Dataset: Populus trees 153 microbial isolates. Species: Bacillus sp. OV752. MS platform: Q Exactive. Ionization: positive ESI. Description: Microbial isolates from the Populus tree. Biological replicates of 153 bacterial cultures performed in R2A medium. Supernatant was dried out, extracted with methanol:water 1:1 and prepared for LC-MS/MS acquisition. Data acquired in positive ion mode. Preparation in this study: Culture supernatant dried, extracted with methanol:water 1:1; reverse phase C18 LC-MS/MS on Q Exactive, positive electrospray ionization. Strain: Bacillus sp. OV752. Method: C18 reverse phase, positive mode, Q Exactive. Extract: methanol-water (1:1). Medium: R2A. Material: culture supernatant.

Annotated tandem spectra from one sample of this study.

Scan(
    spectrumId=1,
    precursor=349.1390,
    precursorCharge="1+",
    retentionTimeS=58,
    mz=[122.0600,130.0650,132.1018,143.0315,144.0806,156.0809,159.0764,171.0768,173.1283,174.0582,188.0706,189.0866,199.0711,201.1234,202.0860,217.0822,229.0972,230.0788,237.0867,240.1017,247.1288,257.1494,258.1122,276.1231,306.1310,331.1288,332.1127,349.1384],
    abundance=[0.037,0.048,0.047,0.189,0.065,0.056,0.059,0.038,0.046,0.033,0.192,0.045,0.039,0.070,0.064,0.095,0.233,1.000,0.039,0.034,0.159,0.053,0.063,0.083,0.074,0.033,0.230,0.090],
    label=["","C9H8N+","C6H14NO2+","","C10H10N+","C11H10N+","C6H11N2O3+","","","","C11H10NO2+","C7H13N2O4+","","C9H17N2O3+","C12H12NO2+","C8H13N2O5+","C13H13N2O2+","C10H14O6+•","","","","","C15H16NO3+","C15H18NO4+","","","C17H18NO6+","C17H21N2O6+ (precursor)"]
)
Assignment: Ion formula C17H21N2O6+; adduct and structure open.

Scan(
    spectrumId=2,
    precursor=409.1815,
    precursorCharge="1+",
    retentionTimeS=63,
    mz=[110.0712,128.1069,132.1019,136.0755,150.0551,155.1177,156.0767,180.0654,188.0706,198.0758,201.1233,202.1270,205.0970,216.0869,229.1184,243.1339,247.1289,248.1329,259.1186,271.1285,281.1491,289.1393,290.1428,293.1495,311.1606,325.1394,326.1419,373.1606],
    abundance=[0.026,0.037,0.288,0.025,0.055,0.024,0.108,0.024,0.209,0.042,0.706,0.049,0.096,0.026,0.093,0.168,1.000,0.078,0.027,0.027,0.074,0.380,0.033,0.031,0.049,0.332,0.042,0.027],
    label=["","","C6H14NO2+","","C8H8NO2+","","","","C11H10NO2+","C9H12NO4+","C9H17N2O3+","","C11H13N2O2+","","C10H17N2O4+","C11H19N2O4+","C10H19N2O5+","","","","C14H21N2O4+","C12H21N2O6+","","","C15H23N2O5+","C15H21N2O6+","",""]
)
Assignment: C16H29N2O10+; most likely C16H28N2O10 as [M+H]+. No structure assigned.

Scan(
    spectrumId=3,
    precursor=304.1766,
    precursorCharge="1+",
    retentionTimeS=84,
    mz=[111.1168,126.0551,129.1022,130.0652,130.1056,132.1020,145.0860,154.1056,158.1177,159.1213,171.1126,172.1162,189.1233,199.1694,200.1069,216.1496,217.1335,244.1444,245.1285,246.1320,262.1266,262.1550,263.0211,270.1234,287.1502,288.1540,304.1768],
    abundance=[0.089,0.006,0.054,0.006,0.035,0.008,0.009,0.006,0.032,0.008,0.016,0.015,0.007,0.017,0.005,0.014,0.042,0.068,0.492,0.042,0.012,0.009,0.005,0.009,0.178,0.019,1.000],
    label=["C8H15+","","C6H13N2O+","","","","","","C8H16NO2+","","","","","","","","C13H17N2O+","C14H18N3O+","C14H17N2O2+","","","","","","C15H19N4O2+","","C15H22N5O2+ (precursor)"]
)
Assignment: C15H22N5O2+; most likely C15H21N5O2 as [M+H]+. No structure assigned. Likely class: Carboxylic acids and derivatives.
Candidates for C15H21N5O2 [M+H]+, with the chance of each: N=C(N)NCCCC1NC(=O)C(Cc2ccccc2)NC1=O, p=0.43; not listed, p=0.57

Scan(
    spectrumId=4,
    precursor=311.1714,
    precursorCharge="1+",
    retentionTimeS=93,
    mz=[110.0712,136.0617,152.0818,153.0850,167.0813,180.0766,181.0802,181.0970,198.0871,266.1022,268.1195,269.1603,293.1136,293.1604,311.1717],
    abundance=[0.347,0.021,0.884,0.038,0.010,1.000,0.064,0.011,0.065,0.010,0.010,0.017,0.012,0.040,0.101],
    label=["C5H8N3+","","C7H10N3O+","","","C8H10N3O2+","","","C8H12N3O3+","","","","","C14H21N4O3+","C14H23N4O4+ (precursor)"]
)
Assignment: C14H23N4O4+; most likely C14H22N4O4 as [M+H]+. No structure assigned. Likely class: Carboxylic acids and derivatives.
Candidates for C14H22N4O4 [M+H]+, with the chance of each: CC(=O)NC(Cc1cnc[nH]1)C(=O)NC(CC(C)C)C(=O)O (in silico), p=0.06; CCC(C)C(NC(=O)C(Cc1cnc[nH]1)NC(C)=O)C(=O)O (in silico), p=0.05; not listed, p=0.89

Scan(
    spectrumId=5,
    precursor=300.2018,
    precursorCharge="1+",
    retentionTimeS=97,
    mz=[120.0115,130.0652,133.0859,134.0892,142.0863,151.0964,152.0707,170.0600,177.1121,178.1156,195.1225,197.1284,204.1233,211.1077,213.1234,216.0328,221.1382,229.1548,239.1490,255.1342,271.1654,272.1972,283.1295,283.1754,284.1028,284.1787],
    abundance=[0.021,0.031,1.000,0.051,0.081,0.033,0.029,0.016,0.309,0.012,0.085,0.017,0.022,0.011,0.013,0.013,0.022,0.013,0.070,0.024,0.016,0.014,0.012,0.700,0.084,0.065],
    label=["","","","","","","","","","","C8H19O5+ (*OCCOCCOCCOCCO)","","","","","","","","C10H23O6+ (*OCCOCCOCCOCCOCCO)","","","","","C12H27O7+","",""]
)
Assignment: [M+NH4]+ of C12H26O7: Hexaethylene glycol, OCCOCCOCCOCCOCCOCCO. Likely class: Organooxygen compounds.
Candidates for C12H26O7 [M+NH4]+, with the chance of each: Hexaethylene glycol, OCCOCCOCCOCCOCCOCCO, p=0.96; not listed, p=0.04

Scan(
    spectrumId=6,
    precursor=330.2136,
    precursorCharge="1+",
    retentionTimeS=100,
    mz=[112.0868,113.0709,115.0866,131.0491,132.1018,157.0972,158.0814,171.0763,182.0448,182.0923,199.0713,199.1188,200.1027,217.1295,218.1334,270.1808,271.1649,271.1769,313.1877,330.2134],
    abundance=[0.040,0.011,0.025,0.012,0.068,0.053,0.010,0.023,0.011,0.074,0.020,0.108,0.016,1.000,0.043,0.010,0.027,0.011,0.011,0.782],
    label=["C5H10N3+","","","","C6H14NO2+","C7H13N2O2+","","","","C8H12N3O2+","","C8H15N4O2+","","C8H17N4O3+","","","","","","C14H28N5O4+ (precursor)"]
)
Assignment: Ion formula probably C14H28N5O4+.

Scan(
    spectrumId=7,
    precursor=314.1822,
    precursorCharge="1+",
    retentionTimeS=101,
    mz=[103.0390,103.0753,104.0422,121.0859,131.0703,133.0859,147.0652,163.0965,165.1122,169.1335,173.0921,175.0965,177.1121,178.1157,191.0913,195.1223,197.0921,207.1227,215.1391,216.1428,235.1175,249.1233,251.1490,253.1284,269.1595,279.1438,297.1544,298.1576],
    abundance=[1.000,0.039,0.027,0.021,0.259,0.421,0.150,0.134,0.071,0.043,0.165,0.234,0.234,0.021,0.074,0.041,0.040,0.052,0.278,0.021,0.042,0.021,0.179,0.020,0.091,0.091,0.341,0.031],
    label=["C4H7O3+","","","","C6H11O3+","","C6H11O4+","C7H15O4+","C7H17O4+","","","","","","","C8H19O5+","","C9H19O5+","","","C10H19O6+","","C11H23O6+","","C11H25O7+","C12H23O7+","C12H25O8+",""]
)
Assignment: C12H28NO8+; most likely C12H24O8 as [M+NH4]+. No structure assigned.

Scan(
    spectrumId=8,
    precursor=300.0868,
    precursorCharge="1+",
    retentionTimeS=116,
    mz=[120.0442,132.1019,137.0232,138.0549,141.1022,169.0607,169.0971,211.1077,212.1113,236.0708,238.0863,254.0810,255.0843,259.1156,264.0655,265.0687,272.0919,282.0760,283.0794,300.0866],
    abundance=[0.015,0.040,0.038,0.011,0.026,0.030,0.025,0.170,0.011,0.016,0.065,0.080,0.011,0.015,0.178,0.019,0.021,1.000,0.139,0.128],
    label=["","","","","","","","","","","C15H12NO2+","C15H12NO3+","","","C16H10NO3+","","","C16H12NO4+","","C16H14NO5+ (precursor)"]
)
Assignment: Ion formula probably C16H14NO5+.

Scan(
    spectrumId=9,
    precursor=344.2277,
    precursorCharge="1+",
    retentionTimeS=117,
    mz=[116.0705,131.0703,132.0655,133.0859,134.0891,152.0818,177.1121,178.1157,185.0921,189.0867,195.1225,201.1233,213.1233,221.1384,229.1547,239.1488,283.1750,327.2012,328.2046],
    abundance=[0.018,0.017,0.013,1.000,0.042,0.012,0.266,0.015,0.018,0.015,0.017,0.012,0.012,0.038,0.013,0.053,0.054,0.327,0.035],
    label=["","","","","","","","","","","","","","","","C10H23O6+ (*OCCOCCOCCOCCOCCO)","C12H27O7+ (*OCCOCCOCCOCCOCCOCCO)","C14H31O8+",""]
)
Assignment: [M+NH4]+ of C14H30O8: heptaethylene glycol, OCCOCCOCCOCCOCCOCCOCCO. Likely class: Organooxygen compounds.
Candidates for C14H30O8 [M+NH4]+, with the chance of each: heptaethylene glycol, OCCOCCOCCOCCOCCOCCOCCO, p=0.99; not listed, p=0.01

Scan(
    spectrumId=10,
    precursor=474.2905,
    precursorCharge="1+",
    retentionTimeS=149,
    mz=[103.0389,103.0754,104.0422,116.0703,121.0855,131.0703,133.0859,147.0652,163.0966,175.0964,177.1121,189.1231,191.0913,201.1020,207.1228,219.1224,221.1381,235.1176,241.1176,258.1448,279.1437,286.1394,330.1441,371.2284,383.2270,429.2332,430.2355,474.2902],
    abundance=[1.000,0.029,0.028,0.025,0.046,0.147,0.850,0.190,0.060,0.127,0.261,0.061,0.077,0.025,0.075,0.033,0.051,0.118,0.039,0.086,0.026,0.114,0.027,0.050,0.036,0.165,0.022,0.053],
    label=["C4H7O3+","","","","C5H13O3+","C6H11O3+","","C6H11O4+","C7H15O4+","C8H15O4+","","","C8H15O5+","","C9H19O5+","","C10H21O5+","C10H19O6+","","","","","","C16H35O9+","","C18H37O11+","","C20H44NO11+ (precursor)"]
)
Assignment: C20H44NO11+; most likely C20H40O11 as [M+NH4]+. No structure assigned.
Candidates for C20H40O11 [M+NH4]+, with the chance of each: CCOC(=O)COCCOCCOCCOCCOCCOCCOCCOCCO (in silico), p=0.19; not listed, p=0.81

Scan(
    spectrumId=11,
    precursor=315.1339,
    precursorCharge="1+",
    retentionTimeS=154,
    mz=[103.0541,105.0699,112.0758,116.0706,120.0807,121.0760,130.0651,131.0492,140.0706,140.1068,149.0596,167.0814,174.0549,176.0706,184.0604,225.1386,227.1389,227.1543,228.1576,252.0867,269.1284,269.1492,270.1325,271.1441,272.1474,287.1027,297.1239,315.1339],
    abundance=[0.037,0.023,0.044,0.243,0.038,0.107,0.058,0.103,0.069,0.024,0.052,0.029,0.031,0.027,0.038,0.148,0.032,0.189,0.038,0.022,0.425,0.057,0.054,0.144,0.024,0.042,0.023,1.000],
    label=["C8H7+","C8H9+","C6H10NO+","C5H10NO2+","C8H10N+","C7H9N2+","C9H8N+","C9H7O+","C7H10NO2+","C8H14NO+","C9H9O2+","C8H11N2O2+","C10H8NO2+","C10H10NO2+","C8H10NO4+","C15H17N2+","","C15H19N2+","","","C16H17N2O2+","","","C16H19N2O2+","","C15H15N2O4+","C17H17N2O3+","C17H19N2O4+ (precursor)"]
)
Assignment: C17H19N2O4+; most likely C17H18N2O4 as [M+H]+. No structure assigned.

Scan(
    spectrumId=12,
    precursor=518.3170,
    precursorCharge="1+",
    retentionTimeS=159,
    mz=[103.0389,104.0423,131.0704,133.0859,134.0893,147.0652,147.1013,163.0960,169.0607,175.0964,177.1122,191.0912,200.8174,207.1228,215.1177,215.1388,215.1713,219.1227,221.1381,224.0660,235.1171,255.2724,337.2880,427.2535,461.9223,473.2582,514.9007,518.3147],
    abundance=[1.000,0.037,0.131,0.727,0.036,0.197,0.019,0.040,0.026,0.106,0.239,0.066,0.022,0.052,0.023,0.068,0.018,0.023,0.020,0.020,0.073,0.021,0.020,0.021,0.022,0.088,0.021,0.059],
    label=["C4H7O3+","","C6H11O3+","","","C6H11O4+","","","","C8H15O4+","","C8H15O5+","","C9H19O5+","","","","","","","C10H19O6+","","","","","C20H41O12+","","C22H48NO12+ (precursor)"]
)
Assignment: C22H48NO12+; most likely C22H44O12 as [M+NH4]+. No structure assigned.
Candidates for C22H44O12 [M+NH4]+, with the chance of each: CCOC(=O)COCCOCCOCCOCCOCCOCCOCCOCCOCCO (in silico), p=0.12; not listed, p=0.88

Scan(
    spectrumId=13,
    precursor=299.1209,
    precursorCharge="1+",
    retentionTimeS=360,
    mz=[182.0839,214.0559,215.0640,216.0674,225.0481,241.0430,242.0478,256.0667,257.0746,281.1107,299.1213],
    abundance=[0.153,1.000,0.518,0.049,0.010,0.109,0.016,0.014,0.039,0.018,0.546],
    label=["C12H10N2+•","C12H10N2S+•","C12H11N2S+","","","C13H9N2OS+","","","","","C17H19N2OS+ (precursor)"]
)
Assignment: C17H19N2OS+; most likely C17H18N2OS as [M+H]+. No structure assigned.

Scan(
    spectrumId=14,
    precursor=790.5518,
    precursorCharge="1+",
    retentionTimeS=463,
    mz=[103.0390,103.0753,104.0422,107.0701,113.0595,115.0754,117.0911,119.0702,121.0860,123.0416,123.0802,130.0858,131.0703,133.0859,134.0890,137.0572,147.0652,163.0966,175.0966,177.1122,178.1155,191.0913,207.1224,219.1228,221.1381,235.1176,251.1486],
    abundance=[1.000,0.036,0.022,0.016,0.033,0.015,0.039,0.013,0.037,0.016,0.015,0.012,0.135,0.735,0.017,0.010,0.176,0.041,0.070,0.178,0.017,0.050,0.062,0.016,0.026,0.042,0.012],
    label=["C4H7O3+","","","","","","","","","","","","C6H11O3+","","","","C6H11O4+","C7H15O4+","C8H15O4+","","","C8H15O5+","C9H19O5+","","","C10H19O6+",""]
)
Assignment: C38H80NO15+; most likely C38H76O15 as [M+NH4]+. No structure assigned.
Candidates for C38H76O15 [M+NH4]+, with the chance of each: CCCCCCCCOCCOCCOCCOCCOCCOCCOCCOCCOCCOCCOCCOCCOCC(=O)OC(C)(C)C, p=0.11; CCCCCCCCCCCCOCCOCCOCCOCCOCCOCCOCCOCCOCCOCCOCCOCCOCC(=O)O, p=0.04; not listed, p=0.85

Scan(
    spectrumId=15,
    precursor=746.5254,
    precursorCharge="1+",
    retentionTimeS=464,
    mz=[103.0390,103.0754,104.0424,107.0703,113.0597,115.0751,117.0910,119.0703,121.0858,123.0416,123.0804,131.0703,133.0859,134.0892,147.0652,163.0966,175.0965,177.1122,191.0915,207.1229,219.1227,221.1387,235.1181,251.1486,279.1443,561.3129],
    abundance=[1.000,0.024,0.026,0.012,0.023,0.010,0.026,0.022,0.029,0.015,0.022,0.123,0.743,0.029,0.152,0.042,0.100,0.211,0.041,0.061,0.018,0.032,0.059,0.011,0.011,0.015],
    label=["C4H7O3+","","","","","","","","","","","C6H11O3+","","","C6H11O4+","C7H15O4+","C8H15O4+","","C8H15O5+","C9H19O5+","","","C10H19O6+","","",""]
)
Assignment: C36H76NO14+; most likely C36H72O14 as [M+NH4]+. No structure assigned. Likely class: Carboxylic acids and derivatives.
Candidates for C36H72O14 [M+NH4]+, with the chance of each: CCCCCCCCCCCCOCCOCCOCCOCCOCCOCCOCCOCCOCCOCCOCCOCC(=O)O, p=0.21; CCCCCCCCOCCOCCOCCOCCOCCOCCOCCOCCOCCOCCOCCOCC(=O)OC(C)(C)C, p=0.19; not listed, p=0.60

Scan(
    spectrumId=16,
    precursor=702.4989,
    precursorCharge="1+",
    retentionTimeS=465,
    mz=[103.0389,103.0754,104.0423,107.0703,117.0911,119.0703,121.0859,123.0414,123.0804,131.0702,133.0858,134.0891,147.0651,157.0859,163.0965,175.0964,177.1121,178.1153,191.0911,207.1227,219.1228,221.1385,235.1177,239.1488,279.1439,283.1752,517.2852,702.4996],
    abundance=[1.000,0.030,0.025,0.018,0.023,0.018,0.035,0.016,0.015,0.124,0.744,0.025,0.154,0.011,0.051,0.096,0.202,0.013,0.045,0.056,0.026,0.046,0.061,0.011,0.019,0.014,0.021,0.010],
    label=["C4H7O3+","","","","","","","","","C6H11O3+","","","C6H11O4+","","C7H15O4+","C8H15O4+","","","C8H15O5+","C9H19O5+","","C10H21O5+","C10H19O6+","","","","","C34H72NO13+ (precursor)"]
)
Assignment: C34H72NO13+; most likely C34H68O13 as [M+NH4]+. No structure assigned. Likely class: Carboxylic acids and derivatives.
Candidates for C34H68O13 [M+NH4]+, with the chance of each: CCCCCCCCOCCOCCOCCOCCOCCOCCOCCOCCOCCOCCOCC(=O)OC(C)(C)C, p=0.19; CCCCCCCCCCCCOCCOCCOCCOCCOCCOCCOCCOCCOCCOCCOCC(=O)O, p=0.10; CCCCCCCCCCCCOC(=O)COCCOCCOCCOCCOCCOCCOCCOCCOCCOCCO (in silico), p=0.03; not listed, p=0.68

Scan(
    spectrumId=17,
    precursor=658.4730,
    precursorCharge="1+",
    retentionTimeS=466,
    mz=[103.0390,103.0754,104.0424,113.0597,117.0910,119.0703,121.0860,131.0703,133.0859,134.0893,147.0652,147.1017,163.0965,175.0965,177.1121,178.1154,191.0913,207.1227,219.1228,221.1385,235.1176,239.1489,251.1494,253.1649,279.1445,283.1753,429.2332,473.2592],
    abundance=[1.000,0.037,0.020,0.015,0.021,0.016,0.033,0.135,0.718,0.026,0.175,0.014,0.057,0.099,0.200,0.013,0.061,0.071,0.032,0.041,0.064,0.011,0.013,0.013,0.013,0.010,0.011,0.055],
    label=["C4H7O3+","","","","","","","C6H11O3+","","","C6H11O4+","","C7H15O4+","C8H15O4+","","","C8H15O5+","C9H19O5+","","C10H21O5+","C10H19O6+","","","","","","","C20H41O12+"]
)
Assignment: C32H68NO12+; most likely C32H64O12 as [M+NH4]+. No structure assigned. Likely class: Carboxylic acids and derivatives.
Candidates for C32H64O12 [M+NH4]+, with the chance of each: CCCCCCCCCCCCOCCOCCOCCOCCOCCOCCOCCOCCOCCOCC(=O)O, p=0.16; CCCCCCCCOCCOCCOCCOCCOCCOCCOCCOCCOCCOCC(=O)OC(C)(C)C, p=0.13; CCCCCCCCCCCCOC(=O)COCCOCCOCCOCCOCCOCCOCCOCCOCCO (in silico), p=0.04; not listed, p=0.67

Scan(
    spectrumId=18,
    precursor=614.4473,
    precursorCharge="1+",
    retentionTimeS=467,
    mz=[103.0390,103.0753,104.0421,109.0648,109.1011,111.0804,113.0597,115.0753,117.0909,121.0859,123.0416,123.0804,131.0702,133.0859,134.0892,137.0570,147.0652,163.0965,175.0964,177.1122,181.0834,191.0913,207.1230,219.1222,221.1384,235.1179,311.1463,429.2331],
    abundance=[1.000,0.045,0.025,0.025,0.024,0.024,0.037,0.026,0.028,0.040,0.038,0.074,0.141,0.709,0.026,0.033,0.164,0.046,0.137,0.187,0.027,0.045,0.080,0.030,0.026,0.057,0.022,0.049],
    label=["C4H7O3+","C5H11O2+","","","","","","","","","","C8H11O+","C6H11O3+","","","","C6H11O4+","C7H15O4+","C8H15O4+","","","C8H15O5+","C9H19O5+","","","C10H19O6+","","C18H37O11+"]
)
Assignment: C30H64NO11+; most likely C30H60O11 as [M+NH4]+. No structure assigned. Likely class: Carboxylic acids and derivatives.
Candidates for C30H60O11 [M+NH4]+, with the chance of each: CCCCCCCCCCCCOCCOCCOCCOCCOCCOCCOCCOCCOCC(=O)O, p=0.23; CCCCCCCCOCCOCCOCCOCCOCCOCCOCCOCCOCC(=O)OC(C)(C)C, p=0.19; not listed, p=0.58

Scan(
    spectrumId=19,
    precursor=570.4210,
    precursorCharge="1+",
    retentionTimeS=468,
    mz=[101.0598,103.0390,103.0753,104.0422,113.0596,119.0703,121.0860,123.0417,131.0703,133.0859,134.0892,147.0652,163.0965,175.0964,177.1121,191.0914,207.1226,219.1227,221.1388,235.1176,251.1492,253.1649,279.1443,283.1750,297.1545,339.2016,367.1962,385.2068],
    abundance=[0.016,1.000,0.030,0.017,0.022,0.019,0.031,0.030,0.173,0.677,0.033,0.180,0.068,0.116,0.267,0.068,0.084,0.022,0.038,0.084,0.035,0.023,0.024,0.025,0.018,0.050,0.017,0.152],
    label=["","C4H7O3+","","","","","","","C6H11O3+","","","C6H11O4+","C7H15O4+","C8H15O4+","","C8H15O5+","C9H19O5+","","","C10H19O6+","","","","","","C15H31O8+","","C16H33O10+"]
)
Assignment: C28H60NO10+; most likely C28H56O10 as [M+NH4]+. No structure assigned.
Candidates for C28H56O10 [M+NH4]+, with the chance of each: CCCCCCCCOCCOCCOCCOCCOCCOCCOCCOCC(=O)OC(C)(C)C, p=0.06; CCCCCCCCCCCCOCCOCCOCCOCCOCCOCCOCCOCC(=O)O, p=0.06; CCCCCCCCCCCCOC(=O)COCCOCCOCCOCCOCCOCCOCCO (in silico), p=0.03; not listed, p=0.85

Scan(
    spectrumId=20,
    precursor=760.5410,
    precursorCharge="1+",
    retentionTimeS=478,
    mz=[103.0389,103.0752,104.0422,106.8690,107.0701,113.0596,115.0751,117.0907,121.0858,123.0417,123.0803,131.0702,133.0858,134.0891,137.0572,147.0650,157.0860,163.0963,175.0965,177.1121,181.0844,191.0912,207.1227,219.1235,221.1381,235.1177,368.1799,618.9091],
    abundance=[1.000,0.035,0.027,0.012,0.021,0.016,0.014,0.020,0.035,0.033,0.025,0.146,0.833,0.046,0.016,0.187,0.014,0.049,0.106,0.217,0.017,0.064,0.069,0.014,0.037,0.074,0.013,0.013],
    label=["C4H7O3+","","","","","","","","","","","C6H11O3+","","","","C6H11O4+","","C7H15O4+","C8H15O4+","","","C8H15O5+","C9H19O5+","","","C10H19O6+","",""]
)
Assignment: C37H78NO14+; most likely C37H74O14 as [M+NH4]+. No structure assigned. Likely class: Carboxylic acids and derivatives.
Candidates for C37H74O14 [M+NH4]+, with the chance of each: CCCCCCCCCCCCCOCCOCCOCCOCCOCCOCCOCCOCCOCCOCCOCCOCC(=O)O, p=0.18; CCCCCCCCCCCCCOC(=O)COCCOCCOCCOCCOCCOCCOCCOCCOCCOCCOCCO (in silico), p=0.03; not listed, p=0.79

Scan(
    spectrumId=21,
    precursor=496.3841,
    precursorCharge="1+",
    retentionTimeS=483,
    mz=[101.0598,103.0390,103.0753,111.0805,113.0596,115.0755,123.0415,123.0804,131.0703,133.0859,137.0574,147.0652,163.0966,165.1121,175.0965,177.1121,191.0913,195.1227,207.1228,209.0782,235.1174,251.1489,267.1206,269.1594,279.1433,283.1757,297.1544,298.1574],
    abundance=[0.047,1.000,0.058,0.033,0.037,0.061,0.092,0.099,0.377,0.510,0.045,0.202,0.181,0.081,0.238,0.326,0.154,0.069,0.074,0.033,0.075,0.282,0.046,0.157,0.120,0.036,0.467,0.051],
    label=["C5H9O2+","C4H7O3+","C5H11O2+","","","C6H11O2+","","C8H11O+","C6H11O3+","","","C6H11O4+","C7H15O4+","C7H17O4+","C8H15O4+","","C8H15O5+","C8H19O5+","C9H19O5+","","C10H19O6+","C11H23O6+","","C11H25O7+","","","C12H25O8+",""]
)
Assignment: C25H54NO8+; most likely C25H50O8 as [M+NH4]+. No structure assigned. Likely class: Carboxylic acids and derivatives.

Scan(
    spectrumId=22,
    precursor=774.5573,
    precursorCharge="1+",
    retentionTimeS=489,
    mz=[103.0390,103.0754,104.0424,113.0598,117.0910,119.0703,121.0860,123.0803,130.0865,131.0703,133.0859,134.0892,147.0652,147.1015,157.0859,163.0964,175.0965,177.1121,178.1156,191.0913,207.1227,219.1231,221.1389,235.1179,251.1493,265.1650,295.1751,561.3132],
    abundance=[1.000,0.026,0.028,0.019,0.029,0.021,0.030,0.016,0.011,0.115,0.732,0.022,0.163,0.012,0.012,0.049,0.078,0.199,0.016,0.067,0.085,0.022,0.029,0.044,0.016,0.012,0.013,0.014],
    label=["C4H7O3+","","","","","","","","","C6H11O3+","","","C6H11O4+","","","C7H15O4+","C8H15O4+","","","C8H15O5+","C9H19O5+","","","C10H19O6+","","","",""]
)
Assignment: C38H80NO14+; most likely C38H76O14 as [M+NH4]+. No structure assigned. Likely class: Carboxylic acids and derivatives.
Candidates for C38H76O14 [M+NH4]+, with the chance of each: CCCCCCCCCCCCCCOCCOCCOCCOCCOCCOCCOCCOCCOCCOCCOCCOCC(=O)O, p=0.23; CCCCCCCCCCOCCOCCOCCOCCOCCOCCOCCOCCOCCOCCOCCOCC(=O)OC(C)(C)C, p=0.14; CCCCCCCCCCCCCCOC(=O)COCCOCCOCCOCCOCCOCCOCCOCCOCCOCCOCCO (in silico), p=0.05; not listed, p=0.58
